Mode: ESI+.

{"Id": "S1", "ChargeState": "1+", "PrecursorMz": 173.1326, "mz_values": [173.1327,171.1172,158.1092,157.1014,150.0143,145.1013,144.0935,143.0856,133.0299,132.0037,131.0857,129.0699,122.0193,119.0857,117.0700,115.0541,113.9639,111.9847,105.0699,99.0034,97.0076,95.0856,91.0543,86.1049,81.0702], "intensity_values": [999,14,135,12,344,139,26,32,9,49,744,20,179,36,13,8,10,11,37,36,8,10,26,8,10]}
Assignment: Composition C13H17+; not identified further. Eluted at 197 s.
Assigned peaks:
  105.0699 C8H9+ loss of C5H8
  119.0857 C9H11+ loss of C4H6
  131.0857 C10H11+ loss of C3H6
  143.0856 C11H11+ loss of C2H6
  145.1013 C11H13+ loss of C2H4
  158.1092 C12H14+•
  173.1327 precursor

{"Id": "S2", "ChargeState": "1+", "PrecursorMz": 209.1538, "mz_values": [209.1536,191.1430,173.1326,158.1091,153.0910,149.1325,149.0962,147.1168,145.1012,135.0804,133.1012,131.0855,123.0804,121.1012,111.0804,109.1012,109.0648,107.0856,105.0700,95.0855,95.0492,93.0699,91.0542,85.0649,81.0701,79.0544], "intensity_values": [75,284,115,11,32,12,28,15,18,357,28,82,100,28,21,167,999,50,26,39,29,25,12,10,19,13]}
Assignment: Ion C13H21O2+, likely [M+H]+ of C13H20O2; structure open. Eluted at 198 s.
Assigned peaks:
  107.0856 C8H11+ loss of C5H10O2
  109.0648 C7H9O+ loss of C6H12O
  109.1012 C8H13+ loss of C5H8O2
  123.0804 C8H11O+ loss of C5H10O
  131.0855 C10H11+ loss of C3H10O2
  135.0804 C9H11O+ loss of C4H10O
  173.1326 C13H17+ loss of 2 H2O
  191.1430 C13H19O+ loss of H2O
  209.1536 precursor

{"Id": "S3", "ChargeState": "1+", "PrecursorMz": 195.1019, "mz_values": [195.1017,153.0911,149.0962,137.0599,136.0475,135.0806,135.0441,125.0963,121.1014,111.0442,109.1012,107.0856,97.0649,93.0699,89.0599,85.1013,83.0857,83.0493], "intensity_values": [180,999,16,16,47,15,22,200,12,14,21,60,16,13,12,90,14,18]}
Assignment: Composition C11H15O3+; not identified further. Eluted at 199 s.
Assigned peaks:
  107.0856 C8H11+ loss of C3H4O3
  125.0963 C8H13O+ loss of C3H2O2
  153.0911 C9H13O2+ loss of C2H2O
  195.1017 precursor

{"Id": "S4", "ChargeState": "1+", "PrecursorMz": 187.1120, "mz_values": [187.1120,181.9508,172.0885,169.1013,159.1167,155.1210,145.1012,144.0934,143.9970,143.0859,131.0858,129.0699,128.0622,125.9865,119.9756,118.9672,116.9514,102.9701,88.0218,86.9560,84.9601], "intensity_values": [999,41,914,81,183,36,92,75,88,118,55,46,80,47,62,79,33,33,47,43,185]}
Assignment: Ion C13H15O+, likely [M+H]+ of C13H14O; structure open. Eluted at 199 s.
Assigned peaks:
  129.0699 C10H9+ loss of C3H6O
  131.0858 C10H11+ loss of C3H4O
  143.0859 C11H11+ loss of C2H4O
  145.1012 C11H13+ loss of C2H2O
  159.1167 C12H15+ loss of CO
  169.1013 C13H13+ loss of H2O
  172.0885 C12H12O+•
  187.1120 precursor
Structure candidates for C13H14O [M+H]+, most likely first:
  2,5,6,7-tetramethylinden-1-one, CC1=Cc2cc(C)c(C)c(C)c2C1=O: 13%
  4,6,7-trimethyl-2-methylidenechromene, C=C1C=C(C)c2cc(C)c(C)cc2O1: 4%
  2,5,8-Trimethyl-1-Naphthol, Cc1ccc2c(C)ccc(C)c2c1O: 4%
  something else: 79%

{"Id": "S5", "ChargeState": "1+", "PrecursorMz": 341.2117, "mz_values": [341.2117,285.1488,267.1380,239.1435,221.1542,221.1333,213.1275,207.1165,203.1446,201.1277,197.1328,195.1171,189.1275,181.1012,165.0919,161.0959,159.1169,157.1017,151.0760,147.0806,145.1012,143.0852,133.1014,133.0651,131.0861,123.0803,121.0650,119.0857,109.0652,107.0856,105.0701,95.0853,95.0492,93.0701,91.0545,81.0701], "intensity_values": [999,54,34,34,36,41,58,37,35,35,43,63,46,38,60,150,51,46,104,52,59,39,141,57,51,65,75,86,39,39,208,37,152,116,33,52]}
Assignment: Composition C22H29O3+; not identified further. Eluted at 200 s.
Assigned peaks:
  81.0701 C6H9+
  91.0545 C7H7+
  93.0701 C7H9+
  95.0492 C6H7O+
  95.0853 C7H11+
  105.0701 C8H9+
  107.0856 C8H11+
  109.0652 C7H9O+
  119.0857 C9H11+
  121.0650 C8H9O+
  123.0803 C8H11O+
  131.0861 C10H11+
  133.0651 C9H9O+
  133.1014 C10H13+
  143.0852 C11H11+ loss of C11H18O3
  145.1012 C11H13+ loss of C11H16O3
  147.0806 C10H11O+ loss of C12H18O2
  151.0760 C9H11O2+ loss of C13H18O
  157.1017 C12H13+ loss of C10H16O3
  159.1169 C12H15+ loss of C10H14O3
  161.0959 C11H13O+ loss of C11H16O2
  165.0919 C10H13O2+ loss of C12H16O
  181.1012 C14H13+ loss of C8H16O3
  189.1275 C13H17O+ loss of C9H12O2
  195.1171 C15H15+ loss of C7H14O3
  197.1328 C15H17+ loss of C7H12O3
  201.1277 C14H17O+ loss of C8H12O2
  207.1165 C16H15+ loss of C6H14O3
  213.1275 C15H17O+ loss of C7H12O2
  221.1333 C17H17+ loss of C5H12O3
  221.1542 C14H21O2+ loss of C8H8O
  239.1435 C17H19O+ loss of C5H10O2
  267.1380 C18H19O2+ loss of C4H10O
  285.1488 C18H21O3+ loss of C4H8
  341.2117 precursor

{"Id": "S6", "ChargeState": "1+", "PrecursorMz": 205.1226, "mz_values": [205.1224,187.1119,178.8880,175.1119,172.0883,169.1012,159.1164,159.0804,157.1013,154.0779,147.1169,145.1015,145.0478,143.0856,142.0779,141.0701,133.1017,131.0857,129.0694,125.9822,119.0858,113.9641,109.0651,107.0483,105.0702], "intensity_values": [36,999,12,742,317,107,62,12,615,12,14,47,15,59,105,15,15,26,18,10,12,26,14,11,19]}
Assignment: Composition C13H17O2+; not identified further. Eluted at 200 s.
Assigned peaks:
  142.0779 C11H10+•
  143.0856 C11H11+ loss of C2H6O2
  145.1015 C11H13+ loss of C2H4O2
  157.1013 C12H13+ loss of CH4O2
  159.1164 C12H15+ loss of CH2O2
  169.1012 C13H13+ loss of 2 H2O
  172.0883 C12H12O+•
  175.1119 C12H15O+ loss of CH2O
  187.1119 C13H15O+ loss of H2O
  205.1224 precursor

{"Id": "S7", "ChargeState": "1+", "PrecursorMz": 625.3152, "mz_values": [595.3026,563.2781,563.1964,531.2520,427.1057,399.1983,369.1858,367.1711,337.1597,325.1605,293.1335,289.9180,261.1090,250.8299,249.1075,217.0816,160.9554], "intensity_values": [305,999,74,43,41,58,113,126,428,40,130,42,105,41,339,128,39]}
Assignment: Unassigned. Eluted at 203 s.

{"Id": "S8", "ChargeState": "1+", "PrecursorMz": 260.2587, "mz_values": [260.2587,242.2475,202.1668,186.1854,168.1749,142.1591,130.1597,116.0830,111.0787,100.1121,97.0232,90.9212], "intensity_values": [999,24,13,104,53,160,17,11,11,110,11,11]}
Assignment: Ion C15H34NO2+, likely [M+H]+ of C15H33NO2; structure open. Eluted at 206 s.
Assigned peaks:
  100.1121 C6H14N+ loss of C9H20O2
  130.1597 C8H20N+ loss of C7H14O2
  142.1591 C9H20N+ loss of C6H14O2
  186.1854 C11H24NO+ loss of C4H10O
  242.2475 C15H32NO+ loss of H2O
  260.2587 precursor
Structure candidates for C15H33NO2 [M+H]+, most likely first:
  1-butoxy-3-(dibutylamino)propan-2-ol, CCCCOCC(O)CN(CCCC)CCCC: 45%
  something else: 55%

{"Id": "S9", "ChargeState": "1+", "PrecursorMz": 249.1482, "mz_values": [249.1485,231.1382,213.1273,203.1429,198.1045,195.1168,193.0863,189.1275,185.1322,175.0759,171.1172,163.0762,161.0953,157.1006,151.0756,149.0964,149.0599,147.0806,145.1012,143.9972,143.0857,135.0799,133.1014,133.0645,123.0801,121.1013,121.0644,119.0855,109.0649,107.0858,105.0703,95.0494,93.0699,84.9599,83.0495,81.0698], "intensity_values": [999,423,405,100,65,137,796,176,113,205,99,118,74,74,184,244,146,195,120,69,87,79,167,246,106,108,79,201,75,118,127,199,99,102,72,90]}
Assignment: Composition C15H21O3+; not identified further. Eluted at 207 s.
Assigned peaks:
  81.0698 C6H9+ loss of C9H12O3
  83.0495 C5H7O+ loss of C10H14O2
  93.0699 C7H9+ loss of C8H12O3
  95.0494 C6H7O+ loss of C9H14O2
  105.0703 C8H9+ loss of C7H12O3
  107.0858 C8H11+ loss of C7H10O3
  109.0649 C7H9O+ loss of C8H12O2
  119.0855 C9H11+ loss of C6H10O3
  121.0644 C8H9O+ loss of C7H12O2
  121.1013 C9H13+ loss of C6H8O3
  123.0801 C8H11O+ loss of C7H10O2
  133.0645 C9H9O+ loss of C6H12O2
  133.1014 C10H13+ loss of C5H8O3
  135.0799 C9H11O+ loss of C6H10O2
  143.0857 C11H11+ loss of C4H10O3
  145.1012 C11H13+ loss of C4H8O3
  147.0806 C10H11O+ loss of C5H10O2
  149.0599 C9H9O2+ loss of C6H12O
  149.0964 C10H13O+ loss of C5H8O2
  151.0756 C9H11O2+ loss of C6H10O
  157.1006 C12H13+ loss of C3H8O3
  163.0762 C10H11O2+ loss of C5H10O
  171.1172 C13H15+ loss of C2H6O3
  175.0759 C11H11O2+ loss of C4H10O
  185.1322 C14H17+ loss of CH2O2 + H2O
  189.1275 C13H17O+ loss of C2H4O2
  193.0863 C11H13O3+ loss of C4H8
  195.1168 C15H15+ loss of 3 H2O
  203.1429 C14H19O+ loss of CH2O2
  213.1273 C15H17O+ loss of 2 H2O
  231.1382 C15H19O2+ loss of H2O
  249.1485 precursor

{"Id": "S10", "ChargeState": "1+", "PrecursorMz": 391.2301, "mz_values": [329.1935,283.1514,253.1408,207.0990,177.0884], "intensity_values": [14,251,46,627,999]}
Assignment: Putatively Hexa(methoxymethyl)melamine (C15H30N6O6, [M+H]+): O(C)CN(COC)c1nc(N(COC)COC)nc(N(COC)COC)n1. Belongs to Organic nitrogen compounds > Organonitrogen compounds. Eluted at 208 s.
Assigned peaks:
  177.0884 C7H9N6+
  207.0990 C8H11N6O+ loss of C7H20O5
  253.1408 C9H21N2O6+ loss of C6H10N4
  329.1935 C13H25N6O4+ loss of C2H6O2

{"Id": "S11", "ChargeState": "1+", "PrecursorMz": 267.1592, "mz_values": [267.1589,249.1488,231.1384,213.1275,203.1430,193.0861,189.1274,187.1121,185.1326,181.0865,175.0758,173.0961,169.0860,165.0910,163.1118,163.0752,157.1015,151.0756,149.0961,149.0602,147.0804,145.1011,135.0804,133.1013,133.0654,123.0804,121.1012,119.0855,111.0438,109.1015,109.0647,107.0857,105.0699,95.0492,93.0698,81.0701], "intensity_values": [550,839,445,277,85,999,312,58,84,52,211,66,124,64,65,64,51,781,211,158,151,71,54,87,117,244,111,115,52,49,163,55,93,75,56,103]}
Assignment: Composition C15H23O4+; not identified further. Eluted at 209 s.
Assigned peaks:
  81.0701 C6H9+ loss of C9H14O4
  93.0698 C7H9+ loss of C8H14O4
  95.0492 C6H7O+ loss of C9H16O3
  105.0699 C8H9+ loss of C7H14O4
  107.0857 C8H11+ loss of C7H12O4
  109.0647 C7H9O+ loss of C8H14O3
  109.1015 C8H13+ loss of C7H10O4
  111.0438 C6H7O2+ loss of C9H16O2
  119.0855 C9H11+ loss of C6H12O4
  121.1012 C9H13+ loss of C6H10O4
  123.0804 C8H11O+ loss of C7H12O3
  133.0654 C9H9O+ loss of C6H14O3
  133.1013 C10H13+ loss of C5H10O4
  135.0804 C9H11O+ loss of C6H12O3
  145.1011 C11H13+ loss of C4H10O4
  147.0804 C10H11O+ loss of C5H12O3
  149.0602 C9H9O2+ loss of C6H14O2
  149.0961 C10H13O+ loss of C5H10O3
  151.0756 C9H11O2+ loss of C6H12O2
  157.1015 C12H13+ loss of C3H10O4
  163.0752 C10H11O2+ loss of C5H12O2
  163.1118 C11H15O+ loss of C4H8O3
  165.0910 C10H13O2+ loss of C5H10O2
  169.0860 C9H13O3+ loss of C6H10O
  173.0961 C12H13O+ loss of C3H10O3
  181.0865 C10H13O3+ loss of C5H10O
  185.1326 C14H17+ loss of CH6O4
  187.1121 C13H15O+ loss of C2H8O3
  189.1274 C13H17O+ loss of C2H6O3
  193.0861 C11H13O3+ loss of C4H10O
  203.1430 C14H19O+ loss of CH2O2 + H2O
  213.1275 C15H17O+ loss of 3 H2O
  231.1384 C15H19O2+ loss of 2 H2O
  249.1488 C15H21O3+ loss of H2O
  267.1589 precursor

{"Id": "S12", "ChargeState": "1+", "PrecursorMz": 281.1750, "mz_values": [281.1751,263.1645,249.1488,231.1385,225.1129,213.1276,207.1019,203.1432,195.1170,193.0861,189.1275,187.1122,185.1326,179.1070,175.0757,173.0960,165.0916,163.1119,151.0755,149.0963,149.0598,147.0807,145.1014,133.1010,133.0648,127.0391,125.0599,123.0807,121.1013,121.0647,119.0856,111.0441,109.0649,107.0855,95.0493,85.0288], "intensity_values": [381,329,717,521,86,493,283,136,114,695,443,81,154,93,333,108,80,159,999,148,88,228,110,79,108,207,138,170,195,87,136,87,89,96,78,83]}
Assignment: Ion C16H25O4+, likely [M+H]+ of C16H24O4; structure open. Eluted at 210 s.
Assigned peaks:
  85.0288 C4H5O2+ loss of C12H20O2
  95.0493 C6H7O+ loss of C10H18O3
  107.0855 C8H11+ loss of C8H14O4
  109.0649 C7H9O+ loss of C9H16O3
  111.0441 C6H7O2+ loss of C10H18O2
  119.0856 C9H11+ loss of C7H14O4
  121.0647 C8H9O+ loss of C8H16O3
  121.1013 C9H13+ loss of C7H12O4
  123.0807 C8H11O+ loss of C8H14O3
  125.0599 C7H9O2+ loss of C9H16O2
  127.0391 C6H7O3+ loss of C10H18O
  133.0648 C9H9O+ loss of C7H16O3
  133.1010 C10H13+ loss of C6H12O4
  145.1014 C11H13+ loss of C5H12O4
  147.0807 C10H11O+ loss of C6H14O3
  149.0598 C9H9O2+ loss of C7H16O2
  149.0963 C10H13O+ loss of C6H12O3
  151.0755 C9H11O2+ loss of C7H14O2
  163.1119 C11H15O+ loss of C5H10O3
  165.0916 C10H13O2+ loss of C6H12O2
  179.1070 C11H15O2+ loss of C5H10O2
  185.1326 C14H17+ loss of C2H8O4
  187.1122 C13H15O+ loss of C3H10O3
  189.1275 C13H17O+ loss of C3H8O3
  193.0861 C11H13O3+ loss of C5H12O
  195.1170 C15H15+ loss of CH10O4
  203.1432 C14H19O+ loss of C2H6O3
  207.1019 C12H15O3+ loss of C4H10O
  213.1276 C15H17O+ loss of CH8O3
  225.1129 C12H17O4+ loss of C4H8
  231.1385 C15H19O2+ loss of CH6O2
  249.1488 C15H21O3+ loss of CH4O
  263.1645 C16H23O3+ loss of H2O
  281.1751 precursor

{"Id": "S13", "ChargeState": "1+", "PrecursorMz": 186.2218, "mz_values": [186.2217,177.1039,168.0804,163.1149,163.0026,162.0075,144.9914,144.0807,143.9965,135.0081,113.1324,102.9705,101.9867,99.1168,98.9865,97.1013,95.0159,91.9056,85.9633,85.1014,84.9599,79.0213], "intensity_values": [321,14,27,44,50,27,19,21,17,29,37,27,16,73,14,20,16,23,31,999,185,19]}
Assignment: Composition C12H28N+; not identified further. Likely class: Organonitrogen compounds. Eluted at 211 s.
Assigned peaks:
  85.1014 C6H13+ loss of C6H15N
  99.1168 C7H15+ loss of C5H13N
  186.2217 precursor

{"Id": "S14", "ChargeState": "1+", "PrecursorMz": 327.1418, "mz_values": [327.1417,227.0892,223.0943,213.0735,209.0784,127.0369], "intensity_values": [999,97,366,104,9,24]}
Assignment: Ion C14H24NaO7+, likely [M+Na]+ of C14H24O7; structure open. Eluted at 211 s.
Assigned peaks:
  127.0369 C4H8NaO3+
  213.0735 C8H14NaO5+ loss of C6H10O2
  223.0943 C10H16NaO4+ loss of C4H8O3
  227.0892 C9H16NaO5+ loss of C5H8O2
  327.1417 precursor
Structure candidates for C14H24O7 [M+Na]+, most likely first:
  CCOC(=O)CC(C)OC(=O)CC(C)OC(=O)CC(C)O: 23%
  6-[4-(4-hydroxybutanoyloxy)butanoyloxy]hexanoic acid, O=C(O)CCCCCOC(=O)CCCOC(=O)CCCO: 3%
  something else: 74%

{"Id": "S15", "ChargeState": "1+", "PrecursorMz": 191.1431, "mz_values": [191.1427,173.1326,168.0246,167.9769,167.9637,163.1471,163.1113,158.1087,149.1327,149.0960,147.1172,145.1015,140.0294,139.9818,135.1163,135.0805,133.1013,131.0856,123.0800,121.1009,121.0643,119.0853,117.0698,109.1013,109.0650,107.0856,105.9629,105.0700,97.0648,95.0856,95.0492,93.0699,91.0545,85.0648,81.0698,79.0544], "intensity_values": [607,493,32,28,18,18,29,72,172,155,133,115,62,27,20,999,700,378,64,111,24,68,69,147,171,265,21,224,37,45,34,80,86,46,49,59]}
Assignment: Composition C13H19O+; not identified further. Eluted at 211 s.
Assigned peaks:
  79.0544 C6H7+ loss of C7H12O
  81.0698 C6H9+ loss of C7H10O
  85.0648 C5H9O+ loss of C8H10
  91.0545 C7H7+ loss of C6H12O
  93.0699 C7H9+ loss of C6H10O
  95.0856 C7H11+ loss of C6H8O
  105.0700 C8H9+ loss of C5H10O
  107.0856 C8H11+ loss of C5H8O
  109.0650 C7H9O+ loss of C6H10
  109.1013 C8H13+ loss of C5H6O
  117.0698 C9H9+ loss of C4H10O
  119.0853 C9H11+ loss of C4H8O
  121.1009 C9H13+ loss of C4H6O
  123.0800 C8H11O+ loss of C5H8
  131.0856 C10H11+ loss of C3H8O
  133.1013 C10H13+ loss of C3H6O
  135.0805 C9H11O+ loss of C4H8
  145.1015 C11H13+ loss of C2H6O
  147.1172 C11H15+ loss of C2H4O
  149.0960 C10H13O+ loss of C3H6
  149.1327 C11H17+ loss of C2H2O
  173.1326 C13H17+ loss of H2O
  191.1427 precursor

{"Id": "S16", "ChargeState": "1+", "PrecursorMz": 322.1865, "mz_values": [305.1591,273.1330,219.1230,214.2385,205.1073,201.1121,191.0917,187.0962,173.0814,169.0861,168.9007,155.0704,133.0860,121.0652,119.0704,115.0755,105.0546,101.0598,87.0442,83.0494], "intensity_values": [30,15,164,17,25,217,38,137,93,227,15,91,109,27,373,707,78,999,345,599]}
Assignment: Ion C14H28NO7+, likely [M+NH4]+ of C14H24O7; structure open. Likely class: Carboxylic acids and derivatives. Eluted at 212 s.
Assigned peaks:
  83.0494 C5H7O+
  87.0442 C4H7O2+
  101.0598 C5H9O2+
  105.0546 C4H9O3+
  115.0755 C6H11O2+
  119.0704 C5H11O3+
  133.0860 C6H13O3+ loss of C8H15NO4
  155.0704 C8H11O3+ loss of C6H17NO4
  169.0861 C9H13O3+ loss of C5H15NO4
  173.0814 C8H13O4+ loss of C6H15NO3
  187.0962 C9H15O4+ loss of C5H13NO3
  201.1121 C10H17O4+ loss of C4H11NO3
  219.1230 C10H19O5+ loss of C4H9NO2
Structure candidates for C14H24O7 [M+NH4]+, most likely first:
  COC(=O)CC(C)OC(=O)CC(C)OC(=O)CC(C)OC: 14%
  CCC(CC(=O)OC(C)CC(=O)OC)OC(=O)CC(C)O (in silico): 3%
  something else: 83%

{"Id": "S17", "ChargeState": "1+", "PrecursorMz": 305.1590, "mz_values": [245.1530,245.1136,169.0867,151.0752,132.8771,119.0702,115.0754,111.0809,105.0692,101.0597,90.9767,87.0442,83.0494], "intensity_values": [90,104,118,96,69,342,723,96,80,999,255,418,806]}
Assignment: Ion C14H25O7+, likely [M+H]+ of C14H24O7; structure open. Eluted at 212 s.
Assigned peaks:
  83.0494 C5H7O+
  87.0442 C4H7O2+
  101.0597 C5H9O2+
  105.0692 C8H9+
  111.0809 C7H11O+ loss of C7H14O6
  115.0754 C6H11O2+ loss of C8H14O5
  119.0702 C5H11O3+ loss of C9H14O4
  151.0752 C9H11O2+ loss of C5H14O5
  169.0867 C9H13O3+ loss of C5H12O4

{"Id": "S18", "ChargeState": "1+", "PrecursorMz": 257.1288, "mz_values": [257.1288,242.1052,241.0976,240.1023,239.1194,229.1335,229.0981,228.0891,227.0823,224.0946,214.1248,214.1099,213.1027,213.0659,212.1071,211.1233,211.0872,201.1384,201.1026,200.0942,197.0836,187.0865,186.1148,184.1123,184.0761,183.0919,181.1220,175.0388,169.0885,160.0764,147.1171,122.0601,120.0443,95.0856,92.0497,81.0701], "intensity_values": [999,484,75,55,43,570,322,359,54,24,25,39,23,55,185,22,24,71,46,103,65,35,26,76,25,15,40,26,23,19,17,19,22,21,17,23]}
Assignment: Composition C15H17N2O2+; not identified further. Eluted at 214 s.
Assigned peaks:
  81.0701 C6H9+ loss of C9H8N2O2
  184.0761 C12H10NO+ loss of C3H7NO
  184.1123 C13H14N+ loss of C2H3NO2
  187.0865 C11H11N2O+ loss of C4H6O
  197.0836 C13H11NO+•
  200.0942 C12H12N2O+•
  201.1026 C12H13N2O+ loss of C3H4O
  201.1384 C13H17N2+ loss of C2O2
  211.0872 C13H11N2O+ loss of C2H6O
  212.1071 C14H14NO+ loss of CH3NO
  213.0659 C12H9N2O2+ loss of C3H8
  227.0823 C13H11N2O2+ loss of C2H6
  228.0891 C13H12N2O2+•
  229.0981 C13H13N2O2+ loss of C2H4
  229.1335 C14H17N2O+ loss of CO
  240.1023 C15H14NO2+ loss of NH3
  241.0976 C14H13N2O2+ loss of CH4
  242.1052 C14H14N2O2+•
  257.1288 precursor

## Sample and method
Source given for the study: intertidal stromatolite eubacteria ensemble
Instrument: Q Exactive
Preparation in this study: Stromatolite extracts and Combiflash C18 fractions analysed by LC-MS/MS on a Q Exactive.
Setting: intertidal pool
Project: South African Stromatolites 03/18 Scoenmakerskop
